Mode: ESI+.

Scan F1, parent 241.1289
above 30% of base peak: [96.068, 109.076 [C6H9N2+], 126.102 [C6H12N3+], 153.065 [C7H9N2O2+ (piece *C(Cc1cncn1C)C(=O)O)], 170.092 [C7H12N3O2+ (piece *NC(Cc1cncn1C)C(=O)O)]]
10-30%: [95.061 [C5H7N2+ (piece *Cc1cncn1C)], 97.075 [C5H9N2+ (piece *Cc1cncn1C)], 168.113 [C8H14N3O+ (loss of C2H3NO2)], 241.129 [precursor]]
below 10%: [107.059 [C6H7N2+], 110.078, 111.055 [C5H7N2O+], 124.087 [C6H10N3+], 125.070, 127.105, 135.055 [C7H7N2O+], 150.102 [C8H12N3+ (loss of C2H5NO3)], 154.068, 171.095, 179.129 [C9H15N4+ (loss of CH2O3)], 180.113 [C9H14N3O+ (loss of CH3NO2)], 194.092 [C9H12N3O2+ (loss of CH5NO)], 197.139 [C9H17N4O+ (loss of CO2)], 212.102 [C9H14N3O3+ (loss of CH3N)], 224.103 [C10H14N3O3+ (loss of NH3)]]
Result: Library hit: Anserine; C10H16N4O3; [M+H]+; Cn1cncc1CC(NC(=O)CCN)C(=O)O. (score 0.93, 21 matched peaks). tR 0.2 min.

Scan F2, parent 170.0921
above 30% of base peak: [95.060 [C5H7N2+ (piece *Cc1cncn1C)], 96.068, 109.076 [C6H9N2+ (loss of CH3NO2)]]
10-30%: [97.075 [C5H9N2+ (piece *Cc1cncn1C)]]
below 10%: [68.052, 81.046 [C4H5N2+ (piece *c1cncn1C)], 83.061 [C4H7N2+ (piece *c1cncn1C)], 110.079, 124.087, 125.071 [C6H9N2O+ (loss of CH3NO)], 126.103 [C6H12N3+ (loss of CO2)], 153.066 [C7H9N2O2+ (loss of NH3)], 170.093 [precursor]]
Result: C7H11N3O2, seen as [M+H]+. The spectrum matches 3-methylhistidine, Cn1cncc1CC(N)C(=O)O (MSI level 2). No standard was run, so an isomer is possible. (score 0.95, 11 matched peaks) Co-elutes with F1, which gives this ion as a fragment: possibly formed in the source. tR 0.2 min.

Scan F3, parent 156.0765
above 30% of base peak: [83.061 [C4H7N2+ (piece *Cc1c[nH]cn1)], 93.045 [C5H5N2+ (loss of CH5NO2)], 110.071 [C5H8N3+ histidine immonium]]
10-30%: [82.053]
below 10%: [81.045 [C4H5N2+ (piece *Cc1c[nH]cn1)], 94.049, 95.060 [C5H7N2+ (loss of CH3NO2)], 111.057, 111.073]
Result: Putatively histidine (C6H9N3O2, [M+H]+): NC(Cc1c[nH]cn1)C(=O)O. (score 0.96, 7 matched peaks). tR 0.2 min.

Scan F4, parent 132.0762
above 30% of base peak: [90.055 [C3H8NO2+ (loss of CH2N2)], 132.076 [precursor]]
10-30%: [72.057, 87.056 [C3H7N2O+ (loss of CH3NO)], 87.079, 114.068]
below 10%: [69.045 [C3H5N2+ (loss of CH5NO2)], 72.044, 88.077, 91.059]
Result: Putatively Creatine (C4H9N3O2, [M+H]+): CN(CC(=O)O)C(=N)N A positional isomer or stereoisomer could give the same spectrum. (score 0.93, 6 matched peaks). tR 0.3 min.

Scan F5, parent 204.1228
above 30% of base peak: [85.029 [C4H5O2+ acylcarnitine marker]]
10-30%: [144.102 [C7H14NO2+ (loss of C2H4O2)], 204.123 [precursor]]
below 10%: [84.082, 86.032, 129.079, 133.007, 145.049 [C6H9O4+ (piece *CC(CC(=O)O)OC(C)=O)]]
Result: Level 2: Acetylcarnitine | C9H18NO4 | [M]+ | OC(=O)CC(C[N+](C)(C)C)OC(C)=O In shorthand, CAR 2:0. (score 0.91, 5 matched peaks). tR 0.3 min.

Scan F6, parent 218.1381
above 30% of base peak: [85.029 [C4H5O2+]]
10-30%: [193.004]
below 10%: [84.082, 86.034, 129.077, 130.065 [C9H8N+ (loss of CH12O4)], 144.095, 158.063, 159.065 [C7H11O4+ (loss of C3H9N)], 174.994, 211.010]
Result: Ion formula C10H20NO4+; adduct and structure open. Estimated probability 0.99. tR 0.4 min.

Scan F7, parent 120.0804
above 30% of base peak: [77.039 [C6H5+ (loss of C2H5N)], 91.055 [C7H7+ (loss of CH3N)], 95.049, 103.054 [C8H7+ (loss of NH3)], 105.044]
10-30%: [118.065, 120.080 [precursor]]
below 10%: [78.043, 92.059, 93.068, 96.055, 102.046, 104.058, 106.046, 117.059]
Result: Ion formula C8H10N+; adduct and structure open. Estimated probability 1.00. tR 0.5 min.

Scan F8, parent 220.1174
above 30% of base peak: [90.055 [C3H8NO2+], 98.024 [C4H4NO2+], 124.075 [C7H10NO+ (loss of C2H8O4)], 142.085 [C7H12NO2+ (loss of C2H6O3)], 202.106]
10-30%: [85.065 [C5H9O+], 95.049 [C6H7O+], 96.081 [C6H10N+], 116.034 [C4H6NO3+], 184.097 [C9H14NO3+ (loss of 2 H2O)]]
below 10%: [67.057, 69.070 [C5H9+], 70.029 [C3H4NO+], 72.045 [C3H6NO+], 83.050, 86.095 [C5H12N+], 90.028, 91.053, 94.063, 96.053, 99.026, 100.038 [C4H6NO2+], 103.075 [C5H11O2+], 112.073, 113.059 [C6H9O2+], 125.078, 143.091, 148.100, 156.104, 160.097 [C7H14NO3+ (loss of C2H4O2)], 166.085, 174.111, 185.099, 203.115, 220.118 [precursor]]
Result: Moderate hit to pantothenic acid, O=C(NCCC(=O)O)C(O)C(C)(C)CO; C9H17NO5 as [M+H]+. The formula is firmer than the structure. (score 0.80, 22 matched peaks). tR 0.6 min.

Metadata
Source given for the study: food metagenome
Mass spectrometer: maXis
Material: small trout 14
Method: dilution 5x
Data set: GFOP - subsets - Qemistree
Accession: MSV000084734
